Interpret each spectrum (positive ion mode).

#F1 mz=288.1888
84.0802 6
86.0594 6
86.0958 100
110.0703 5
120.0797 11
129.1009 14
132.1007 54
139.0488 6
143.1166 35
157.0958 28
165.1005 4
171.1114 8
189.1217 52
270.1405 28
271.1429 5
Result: Likely formula C13H25N3O4 ([M+H]+, ion C13H26N3O4+). Likely class: Polypeptides. Observed at 107 s.
Candidates for C13H25N3O4 [M+H]+, with the chance of each: Val-Gly-Leu, CC(C)CC(NC(=O)CNC(=O)C(N)C(C)C)C(=O)O 0.23 | Val-Gly-Ile, CCC(C)C(NC(=O)CNC(=O)C(N)C(C)C)C(=O)O 0.16 | other 0.61
Peak assignments: 189.1217 = C8H17N2O3+ loss of C5H9NO | 171.1114 = C8H15N2O2+ | 157.0958 = C7H13N2O2+ | 143.1166 = C7H15N2O+ | 139.0488 = C6H7N2O2+ | 132.1007 = C6H14NO2+ | 129.1009 = C6H13N2O+ | 120.0797 = C8H10N+ | 110.0703 = C5H8N3+ | 86.0958 = C5H12N+ | 86.0594 = C4H8NO+ | 84.0802 = C5H10N+

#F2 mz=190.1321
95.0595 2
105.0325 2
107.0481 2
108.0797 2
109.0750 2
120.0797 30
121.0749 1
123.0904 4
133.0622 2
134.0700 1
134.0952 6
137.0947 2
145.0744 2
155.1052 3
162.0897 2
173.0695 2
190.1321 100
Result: The ion is C11H16N3+. Observed at 107 s.
Peak assignments: 190.1321 = precursor | 145.0744 = C9H9N2+ loss of C2H7N | 134.0952 = C9H12N+ loss of C2H4N2 | 134.0700 = C7H8N3+ loss of C4H8 | 123.0904 = C7H11N2+ loss of C4H5N | 121.0749 = C7H9N2+ loss of C4H7N | 120.0797 = C8H10N+ loss of C3H6N2 | 109.0750 = C6H9N2+ loss of C5H7N | 108.0797 = C7H10N+ loss of C4H6N2 | 95.0595 = C5H7N2+ loss of C6H9N

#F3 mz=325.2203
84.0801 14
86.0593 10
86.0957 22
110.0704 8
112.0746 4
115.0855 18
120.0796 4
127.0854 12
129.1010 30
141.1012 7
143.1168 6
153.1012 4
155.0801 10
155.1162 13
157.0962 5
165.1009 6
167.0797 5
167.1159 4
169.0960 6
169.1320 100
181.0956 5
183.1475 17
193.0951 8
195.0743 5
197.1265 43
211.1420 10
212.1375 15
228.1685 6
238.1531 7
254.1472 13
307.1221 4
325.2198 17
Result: Likely formula C16H28N4O3 ([M+H]+, ion C16H29N4O3+). Observed at 108 s.
Peak assignments: 325.2198 = precursor | 254.1472 = C12H20N3O3+ loss of C4H9N | 238.1531 = C12H20N3O2+ loss of C4H9NO | 228.1685 = C11H22N3O2+ loss of C5H7NO | 212.1375 = C10H18N3O2+ | 211.1420 = C11H19N2O2+ | 197.1265 = C10H17N2O2+ | 195.0743 = C9H11N2O3+ | 193.0951 = C10H13N2O2+ | 183.1475 = C10H19N2O+ | 181.0956 = C9H13N2O2+ | 169.1320 = C9H17N2O+ | 169.0960 = C8H13N2O2+ | 167.1159 = C9H15N2O+ | 167.0797 = C8H11N2O2+ | 165.1009 = C9H13N2O+ | 157.0962 = C7H13N2O2+ | 155.1162 = C8H15N2O+ | 155.0801 = C7H11N2O2+ | 153.1012 = C8H13N2O+ | 143.1168 = C7H15N2O+ | 141.1012 = C7H13N2O+ | 129.1010 = C6H13N2O+ | 127.0854 = C6H11N2O+ | 120.0796 = C8H10N+ | 115.0855 = C5H11N2O+ | 112.0746 = C6H10NO+ | 110.0704 = C5H8N3+ | 86.0957 = C5H12N+ | 86.0593 = C4H8NO+ | 84.0801 = C5H10N+

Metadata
Organism or sample type: Homo sapiens
Acquired on: Q Exactive
Run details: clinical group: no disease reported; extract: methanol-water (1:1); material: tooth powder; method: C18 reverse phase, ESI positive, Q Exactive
Data set: phase2 1000 teeth
Tags: Teeth, Stains
